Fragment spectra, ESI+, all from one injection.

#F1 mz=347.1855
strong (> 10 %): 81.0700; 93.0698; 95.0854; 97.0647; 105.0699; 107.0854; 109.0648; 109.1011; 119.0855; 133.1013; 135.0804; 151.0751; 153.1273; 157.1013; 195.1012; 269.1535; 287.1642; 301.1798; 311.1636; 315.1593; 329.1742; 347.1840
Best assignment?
The ion is C20H27O5+. Confidence 0.99. Eluted at 502 s.
Peaks: 81.0700 = C6H9+; 93.0698 = C7H9+; 95.0854 = C7H11+; 97.0647 = C6H9O+; 105.0699 = C8H9+; 107.0854 = C8H11+; 109.0648 = C7H9O+; 109.1011 = C8H13+; 119.0855 = C9H11+; 133.1013 = C10H13+; 135.0804 = C9H11O+; 151.0751 = C9H11O2+; 153.1273 = C10H17O+; 157.1013 = C12H13+; 195.1012 = C11H15O3+; 269.1535 = C18H21O2+; 287.1642 = C18H23O3+; 301.1798 = C19H25O3+; 311.1636 = C20H23O3+; 315.1593 = C19H23O4+; 329.1742 = C20H25O4+; 347.1840 = precursor

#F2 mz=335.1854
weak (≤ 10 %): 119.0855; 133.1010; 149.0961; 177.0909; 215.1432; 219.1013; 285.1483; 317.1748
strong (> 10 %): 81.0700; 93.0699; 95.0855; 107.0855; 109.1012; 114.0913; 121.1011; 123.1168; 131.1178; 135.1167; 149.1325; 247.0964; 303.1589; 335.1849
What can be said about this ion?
The ion is C19H27O5+. Confidence 0.99. Eluted at 505 s.
Peaks: 81.0700 = C6H9+; 93.0699 = C7H9+; 95.0855 = C7H11+; 107.0855 = C8H11+; 109.1012 = C8H13+; 119.0855 = C9H11+; 121.1011 = C9H13+; 123.1168 = C9H15+; 133.1010 = C10H13+; 135.1167 = C10H15+; 149.0961 = C10H13O+; 149.1325 = C11H17+; 177.0909 = C11H13O2+; 215.1432 = C15H19O+; 219.1013 = C13H15O3+; 247.0964 = C14H15O4+; 285.1483 = C18H21O3+; 303.1589 = C18H23O4+; 317.1748 = C19H25O4+; 335.1849 = precursor

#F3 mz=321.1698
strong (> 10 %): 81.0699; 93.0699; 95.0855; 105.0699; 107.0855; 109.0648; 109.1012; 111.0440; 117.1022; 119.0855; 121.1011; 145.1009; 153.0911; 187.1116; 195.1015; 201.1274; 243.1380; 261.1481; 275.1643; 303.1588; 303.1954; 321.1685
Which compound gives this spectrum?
The ion is C18H25O5+. Confidence 0.94. Eluted at 506 s.
Peaks: 81.0699 = C6H9+; 93.0699 = C7H9+; 95.0855 = C7H11+; 105.0699 = C8H9+; 107.0855 = C8H11+; 109.0648 = C7H9O+; 109.1012 = C8H13+; 111.0440 = C6H7O2+; 119.0855 = C9H11+; 121.1011 = C9H13+; 145.1009 = C11H13+; 153.0911 = C9H13O2+; 187.1116 = C13H15O+; 195.1015 = C11H15O3+; 201.1274 = C14H17O+; 243.1380 = C16H19O2+; 261.1481 = C16H21O3+; 275.1643 = C17H23O3+; 303.1588 = C18H23O4+; 321.1685 = precursor

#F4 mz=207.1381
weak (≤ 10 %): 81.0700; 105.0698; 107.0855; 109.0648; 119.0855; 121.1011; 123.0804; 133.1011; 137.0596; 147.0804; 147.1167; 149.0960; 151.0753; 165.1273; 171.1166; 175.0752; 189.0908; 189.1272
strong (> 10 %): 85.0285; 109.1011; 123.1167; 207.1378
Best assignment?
The ion is C13H19O2+. Confidence 0.99. Eluted at 507 s.
Peaks: 81.0700 = C6H9+; 85.0285 = C4H5O2+; 105.0698 = C8H9+; 107.0855 = C8H11+; 109.0648 = C7H9O+; 109.1011 = C8H13+; 119.0855 = C9H11+; 121.1011 = C9H13+; 123.0804 = C8H11O+; 123.1167 = C9H15+; 133.1011 = C10H13+; 137.0596 = C8H9O2+; 147.0804 = C10H11O+; 147.1167 = C11H15+; 149.0960 = C10H13O+; 151.0753 = C9H11O2+; 165.1273 = C11H17O+; 171.1166 = C13H15+; 189.1272 = C13H17O+; 207.1378 = precursor

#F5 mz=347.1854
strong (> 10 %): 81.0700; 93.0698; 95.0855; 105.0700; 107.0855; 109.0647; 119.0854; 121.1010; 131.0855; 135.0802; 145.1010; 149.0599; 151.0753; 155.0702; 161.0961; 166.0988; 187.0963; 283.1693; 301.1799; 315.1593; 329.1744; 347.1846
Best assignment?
The ion is C20H27O5+. Confidence 0.99. Eluted at 511 s.
Peaks: 81.0700 = C6H9+; 93.0698 = C7H9+; 95.0855 = C7H11+; 105.0700 = C8H9+; 107.0855 = C8H11+; 109.0647 = C7H9O+; 119.0854 = C9H11+; 121.1010 = C9H13+; 131.0855 = C10H11+; 135.0802 = C9H11O+; 145.1010 = C11H13+; 149.0599 = C9H9O2+; 151.0753 = C9H11O2+; 155.0702 = C8H11O3+; 161.0961 = C11H13O+; 166.0988 = C10H14O2+•; 187.0963 = C9H15O4+; 283.1693 = C19H23O2+; 301.1799 = C19H25O3+; 315.1593 = C19H23O4+; 329.1744 = C20H25O4+; 347.1846 = precursor

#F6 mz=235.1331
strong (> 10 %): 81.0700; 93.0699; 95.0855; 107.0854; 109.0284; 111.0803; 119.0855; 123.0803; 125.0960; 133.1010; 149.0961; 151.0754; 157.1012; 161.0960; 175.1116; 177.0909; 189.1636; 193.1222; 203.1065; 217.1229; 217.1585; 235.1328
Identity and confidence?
The ion is C14H19O3+. Confidence 1.00. Eluted at 506 s.
Peaks: 81.0700 = C6H9+; 93.0699 = C7H9+; 95.0855 = C7H11+; 107.0854 = C8H11+; 109.0284 = C6H5O2+; 111.0803 = C7H11O+; 119.0855 = C9H11+; 123.0803 = C8H11O+; 125.0960 = C8H13O+; 133.1010 = C10H13+; 149.0961 = C10H13O+; 151.0754 = C9H11O2+; 157.1012 = C12H13+; 161.0960 = C11H13O+; 175.1116 = C12H15O+; 177.0909 = C11H13O2+; 193.1222 = C12H17O2+; 203.1065 = C13H15O2+; 217.1229 = C14H17O2+; 235.1328 = precursor

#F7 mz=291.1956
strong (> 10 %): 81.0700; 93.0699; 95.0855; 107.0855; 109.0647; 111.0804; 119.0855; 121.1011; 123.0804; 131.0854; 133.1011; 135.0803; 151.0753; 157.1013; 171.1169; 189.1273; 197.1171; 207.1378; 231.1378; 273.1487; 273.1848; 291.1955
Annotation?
The ion is C18H27O3+. Confidence 0.99. Eluted at 508 s.
Peaks: 81.0700 = C6H9+; 93.0699 = C7H9+; 95.0855 = C7H11+; 107.0855 = C8H11+; 109.0647 = C7H9O+; 111.0804 = C7H11O+; 119.0855 = C9H11+; 121.1011 = C9H13+; 123.0804 = C8H11O+; 131.0854 = C10H11+; 133.1011 = C10H13+; 135.0803 = C9H11O+; 151.0753 = C9H11O2+; 157.1013 = C12H13+; 171.1169 = C13H15+; 189.1273 = C13H17O+; 197.1171 = C11H17O3+; 207.1378 = C13H19O2+; 231.1378 = C15H19O2+; 273.1848 = C18H25O2+; 291.1955 = precursor

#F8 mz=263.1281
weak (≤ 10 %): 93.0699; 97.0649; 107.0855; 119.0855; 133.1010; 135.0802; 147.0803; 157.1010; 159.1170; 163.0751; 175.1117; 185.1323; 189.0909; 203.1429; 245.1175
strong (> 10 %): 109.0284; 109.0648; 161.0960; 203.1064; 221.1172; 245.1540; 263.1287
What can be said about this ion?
The ion is C15H19O4+. Confidence 1.00. Eluted at 506 s.
Peaks: 93.0699 = C7H9+; 97.0649 = C6H9O+; 107.0855 = C8H11+; 109.0284 = C6H5O2+; 109.0648 = C7H9O+; 119.0855 = C9H11+; 133.1010 = C10H13+; 135.0802 = C9H11O+; 147.0803 = C10H11O+; 157.1010 = C12H13+; 159.1170 = C12H15+; 161.0960 = C11H13O+; 163.0751 = C10H11O2+; 175.1117 = C12H15O+; 185.1323 = C14H17+; 189.0909 = C12H13O2+; 203.1064 = C13H15O2+; 221.1172 = C13H17O3+; 245.1175 = C15H17O3+; 263.1287 = precursor

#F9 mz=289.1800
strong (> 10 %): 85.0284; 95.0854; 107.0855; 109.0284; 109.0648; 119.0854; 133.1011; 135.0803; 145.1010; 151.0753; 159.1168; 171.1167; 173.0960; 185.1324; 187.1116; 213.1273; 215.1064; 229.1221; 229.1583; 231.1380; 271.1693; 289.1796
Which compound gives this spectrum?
The ion is C18H25O3+. Confidence 1.00. Eluted at 510 s.
Peaks: 85.0284 = C4H5O2+; 95.0854 = C7H11+; 107.0855 = C8H11+; 109.0284 = C6H5O2+; 109.0648 = C7H9O+; 119.0854 = C9H11+; 133.1011 = C10H13+; 135.0803 = C9H11O+; 145.1010 = C11H13+; 151.0753 = C9H11O2+; 159.1168 = C12H15+; 171.1167 = C13H15+; 173.0960 = C12H13O+; 185.1324 = C14H17+; 187.1116 = C13H15O+; 213.1273 = C15H17O+; 215.1064 = C14H15O2+; 229.1221 = C15H17O2+; 229.1583 = C16H21O+; 231.1380 = C15H19O2+; 271.1693 = C18H23O2+; 289.1796 = precursor

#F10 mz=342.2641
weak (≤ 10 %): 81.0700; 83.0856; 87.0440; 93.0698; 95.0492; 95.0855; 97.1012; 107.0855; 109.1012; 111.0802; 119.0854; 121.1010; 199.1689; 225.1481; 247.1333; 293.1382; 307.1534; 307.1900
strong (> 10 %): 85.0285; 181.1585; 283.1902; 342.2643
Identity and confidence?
Lipid: CAR 12:1 (C19H35NO4, [M+H]+). Eluted at 509 s.
Peaks: 81.0700 = C6H9+; 83.0856 = C6H11+; 85.0285 = C4H5O2+; 87.0440 = C4H7O2+; 95.0492 = C6H7O+; 95.0855 = C7H11+; 97.1012 = C7H13+; 107.0855 = C8H11+; 109.1012 = C8H13+; 111.0802 = C7H11O+; 121.1010 = C9H13+; 181.1585 = C12H21O+; 199.1689 = C12H23O2+; 225.1481 = C13H21O3+; 283.1902 = C16H27O4+; 342.2643 = precursor

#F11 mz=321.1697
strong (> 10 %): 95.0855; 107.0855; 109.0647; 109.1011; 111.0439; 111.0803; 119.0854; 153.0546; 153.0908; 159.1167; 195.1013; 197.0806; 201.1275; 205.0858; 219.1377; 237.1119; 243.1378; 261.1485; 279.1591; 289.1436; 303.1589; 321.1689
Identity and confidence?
The ion is C18H25O5+. Confidence 1.00. Eluted at 512 s.
Peaks: 95.0855 = C7H11+; 107.0855 = C8H11+; 109.0647 = C7H9O+; 109.1011 = C8H13+; 111.0439 = C6H7O2+; 111.0803 = C7H11O+; 119.0854 = C9H11+; 153.0546 = C8H9O3+; 153.0908 = C9H13O2+; 159.1167 = C12H15+; 195.1013 = C11H15O3+; 197.0806 = C10H13O4+; 201.1275 = C14H17O+; 205.0858 = C12H13O3+; 219.1377 = C14H19O2+; 237.1119 = C13H17O4+; 243.1378 = C16H19O2+; 261.1485 = C16H21O3+; 279.1591 = C16H23O4+; 289.1436 = C17H21O4+; 303.1589 = C18H23O4+; 321.1689 = precursor

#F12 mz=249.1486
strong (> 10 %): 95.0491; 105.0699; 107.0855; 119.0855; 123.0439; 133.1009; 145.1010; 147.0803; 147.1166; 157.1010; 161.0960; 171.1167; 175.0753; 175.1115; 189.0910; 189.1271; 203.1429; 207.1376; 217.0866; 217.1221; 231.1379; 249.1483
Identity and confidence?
The ion is C15H21O3+. Confidence 1.00. Eluted at 514 s.
Peaks: 95.0491 = C6H7O+; 105.0699 = C8H9+; 107.0855 = C8H11+; 119.0855 = C9H11+; 123.0439 = C7H7O2+; 133.1009 = C10H13+; 145.1010 = C11H13+; 147.0803 = C10H11O+; 147.1166 = C11H15+; 157.1010 = C12H13+; 161.0960 = C11H13O+; 171.1167 = C13H15+; 175.0753 = C11H11O2+; 175.1115 = C12H15O+; 189.0910 = C12H13O2+; 189.1271 = C13H17O+; 203.1429 = C14H19O+; 207.1376 = C13H19O2+; 217.1221 = C14H17O2+; 231.1379 = C15H19O2+; 249.1483 = precursor

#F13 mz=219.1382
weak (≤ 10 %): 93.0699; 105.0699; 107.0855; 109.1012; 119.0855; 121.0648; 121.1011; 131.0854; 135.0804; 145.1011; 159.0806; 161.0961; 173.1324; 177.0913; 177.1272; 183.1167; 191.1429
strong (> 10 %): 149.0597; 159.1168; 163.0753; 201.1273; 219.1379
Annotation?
The ion is C14H19O2+. Confidence 1.00. Eluted at 509 s.
Peaks: 107.0855 = C8H11+; 109.1012 = C8H13+; 121.0648 = C8H9O+; 121.1011 = C9H13+; 131.0854 = C10H11+; 135.0804 = C9H11O+; 145.1011 = C11H13+; 149.0597 = C9H9O2+; 159.0806 = C11H11O+; 159.1168 = C12H15+; 161.0961 = C11H13O+; 163.0753 = C10H11O2+; 173.1324 = C13H17+; 177.1272 = C12H17O+; 183.1167 = C14H15+; 201.1273 = C14H17O+; 219.1379 = precursor

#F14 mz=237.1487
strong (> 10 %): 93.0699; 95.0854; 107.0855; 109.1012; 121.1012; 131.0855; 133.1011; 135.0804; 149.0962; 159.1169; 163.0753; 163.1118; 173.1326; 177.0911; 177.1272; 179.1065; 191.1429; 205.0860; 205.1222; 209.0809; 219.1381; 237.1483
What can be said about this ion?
C14H21O3+; most likely C14H20O3 as [M+H]+. No structure assigned. Confidence 0.84. Eluted at 503 s.
Peaks: 93.0699 = C7H9+; 95.0854 = C7H11+; 107.0855 = C8H11+; 109.1012 = C8H13+; 121.1012 = C9H13+; 131.0855 = C10H11+; 133.1011 = C10H13+; 135.0804 = C9H11O+; 149.0962 = C10H13O+; 159.1169 = C12H15+; 163.0753 = C10H11O2+; 163.1118 = C11H15O+; 173.1326 = C13H17+; 177.0911 = C11H13O2+; 177.1272 = C12H17O+; 179.1065 = C11H15O2+; 191.1429 = C13H19O+; 205.1222 = C13H17O2+; 219.1381 = C14H19O2+; 237.1483 = precursor

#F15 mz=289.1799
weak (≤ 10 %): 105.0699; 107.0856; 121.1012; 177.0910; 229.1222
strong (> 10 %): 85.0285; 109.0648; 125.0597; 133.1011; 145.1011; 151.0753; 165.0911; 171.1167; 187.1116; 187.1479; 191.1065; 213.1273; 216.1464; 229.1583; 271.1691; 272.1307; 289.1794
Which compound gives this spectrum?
The ion is C18H25O3+. Confidence 1.00. Eluted at 501 s.
Peaks: 85.0285 = C4H5O2+; 105.0699 = C8H9+; 107.0856 = C8H11+; 109.0648 = C7H9O+; 121.1012 = C9H13+; 125.0597 = C7H9O2+; 133.1011 = C10H13+; 145.1011 = C11H13+; 151.0753 = C9H11O2+; 165.0911 = C10H13O2+; 171.1167 = C13H15+; 177.0910 = C11H13O2+; 187.1116 = C13H15O+; 187.1479 = C14H19+; 191.1065 = C12H15O2+; 213.1273 = C15H17O+; 229.1222 = C15H17O2+; 229.1583 = C16H21O+; 271.1691 = C18H23O2+; 289.1794 = precursor

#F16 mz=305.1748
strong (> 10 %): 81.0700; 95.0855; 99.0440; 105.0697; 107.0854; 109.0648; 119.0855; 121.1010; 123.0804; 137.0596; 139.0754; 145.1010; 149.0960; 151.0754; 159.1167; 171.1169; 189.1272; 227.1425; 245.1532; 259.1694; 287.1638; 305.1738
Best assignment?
The ion is C18H25O4+. Confidence 1.00. Eluted at 501 s.
Peaks: 81.0700 = C6H9+; 95.0855 = C7H11+; 99.0440 = C5H7O2+; 105.0697 = C8H9+; 107.0854 = C8H11+; 109.0648 = C7H9O+; 119.0855 = C9H11+; 121.1010 = C9H13+; 123.0804 = C8H11O+; 137.0596 = C8H9O2+; 139.0754 = C8H11O2+; 145.1010 = C11H13+; 149.0960 = C10H13O+; 151.0754 = C9H11O2+; 159.1167 = C12H15+; 171.1169 = C13H15+; 189.1272 = C13H17O+; 227.1425 = C16H19O+; 245.1532 = C16H21O2+; 259.1694 = C17H23O2+; 287.1638 = C18H23O3+; 305.1738 = precursor

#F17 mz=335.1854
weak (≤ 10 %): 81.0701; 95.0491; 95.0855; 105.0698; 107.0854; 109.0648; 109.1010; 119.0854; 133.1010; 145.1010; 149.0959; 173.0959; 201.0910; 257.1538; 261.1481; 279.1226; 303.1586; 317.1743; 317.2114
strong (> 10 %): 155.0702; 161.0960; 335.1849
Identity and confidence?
The ion is C19H27O5+. Confidence 0.99. Eluted at 517 s.
Peaks: 81.0701 = C6H9+; 95.0491 = C6H7O+; 95.0855 = C7H11+; 105.0698 = C8H9+; 107.0854 = C8H11+; 109.0648 = C7H9O+; 109.1010 = C8H13+; 119.0854 = C9H11+; 133.1010 = C10H13+; 145.1010 = C11H13+; 149.0959 = C10H13O+; 155.0702 = C8H11O3+; 161.0960 = C11H13O+; 173.0959 = C12H13O+; 201.0910 = C13H13O2+; 257.1538 = C17H21O2+; 261.1481 = C16H21O3+; 279.1226 = C15H19O5+; 303.1586 = C18H23O4+; 317.1743 = C19H25O4+; 335.1849 = precursor

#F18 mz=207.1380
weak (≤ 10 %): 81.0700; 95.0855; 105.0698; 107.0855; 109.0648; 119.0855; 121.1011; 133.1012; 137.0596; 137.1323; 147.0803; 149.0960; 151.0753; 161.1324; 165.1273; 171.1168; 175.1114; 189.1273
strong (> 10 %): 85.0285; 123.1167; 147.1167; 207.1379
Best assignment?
The ion is C13H19O2+. Confidence 1.00. Eluted at 518 s.
Peaks: 81.0700 = C6H9+; 85.0285 = C4H5O2+; 95.0855 = C7H11+; 105.0698 = C8H9+; 107.0855 = C8H11+; 109.0648 = C7H9O+; 119.0855 = C9H11+; 121.1011 = C9H13+; 123.1167 = C9H15+; 133.1012 = C10H13+; 137.0596 = C8H9O2+; 137.1323 = C10H17+; 147.0803 = C10H11O+; 147.1167 = C11H15+; 149.0960 = C10H13O+; 151.0753 = C9H11O2+; 161.1324 = C12H17+; 165.1273 = C11H17O+; 171.1168 = C13H15+; 175.1114 = C12H15O+; 189.1273 = C13H17O+; 207.1379 = precursor

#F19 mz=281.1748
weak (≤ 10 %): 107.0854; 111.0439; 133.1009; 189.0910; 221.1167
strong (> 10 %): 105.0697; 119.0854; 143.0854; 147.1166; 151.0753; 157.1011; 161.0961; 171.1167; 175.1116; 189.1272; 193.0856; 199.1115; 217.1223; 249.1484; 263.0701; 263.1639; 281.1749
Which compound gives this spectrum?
C16H25O4+; most likely C16H24O4 as [M+H]+. No structure assigned. Confidence 0.97. Eluted at 513 s.
Peaks: 105.0697 = C8H9+; 107.0854 = C8H11+; 111.0439 = C6H7O2+; 119.0854 = C9H11+; 133.1009 = C10H13+; 143.0854 = C11H11+; 147.1166 = C11H15+; 151.0753 = C9H11O2+; 161.0961 = C11H13O+; 171.1167 = C13H15+; 175.1116 = C12H15O+; 189.1272 = C13H17O+; 193.0856 = C11H13O3+; 199.1115 = C14H15O+; 217.1223 = C14H17O2+; 221.1167 = C13H17O3+; 249.1484 = C15H21O3+; 263.1639 = C16H23O3+; 281.1749 = precursor

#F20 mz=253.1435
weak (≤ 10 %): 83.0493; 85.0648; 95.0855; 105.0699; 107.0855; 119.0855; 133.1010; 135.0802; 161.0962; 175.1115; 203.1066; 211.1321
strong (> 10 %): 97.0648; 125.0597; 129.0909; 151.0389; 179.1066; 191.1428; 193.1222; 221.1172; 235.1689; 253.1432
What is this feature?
The ion is C14H21O4+. Confidence 1.00. Eluted at 513 s.
Peaks: 83.0493 = C5H7O+; 85.0648 = C5H9O+; 95.0855 = C7H11+; 97.0648 = C6H9O+; 105.0699 = C8H9+; 107.0855 = C8H11+; 119.0855 = C9H11+; 125.0597 = C7H9O2+; 129.0909 = C7H13O2+; 133.1010 = C10H13+; 135.0802 = C9H11O+; 151.0389 = C8H7O3+; 161.0962 = C11H13O+; 175.1115 = C12H15O+; 179.1066 = C11H15O2+; 191.1428 = C13H19O+; 193.1222 = C12H17O2+; 203.1066 = C13H15O2+; 211.1321 = C12H19O3+; 221.1172 = C13H17O3+; 253.1432 = precursor

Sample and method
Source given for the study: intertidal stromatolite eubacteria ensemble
Instrument: Q Exactive
Preparation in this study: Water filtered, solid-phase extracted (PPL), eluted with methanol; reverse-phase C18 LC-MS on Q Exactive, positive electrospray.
Sample: method: C18 reverse phase, positive ESI, Q Exactive; site: S9; material: pool water (dissolved organic matter); setting: marine water
Dataset: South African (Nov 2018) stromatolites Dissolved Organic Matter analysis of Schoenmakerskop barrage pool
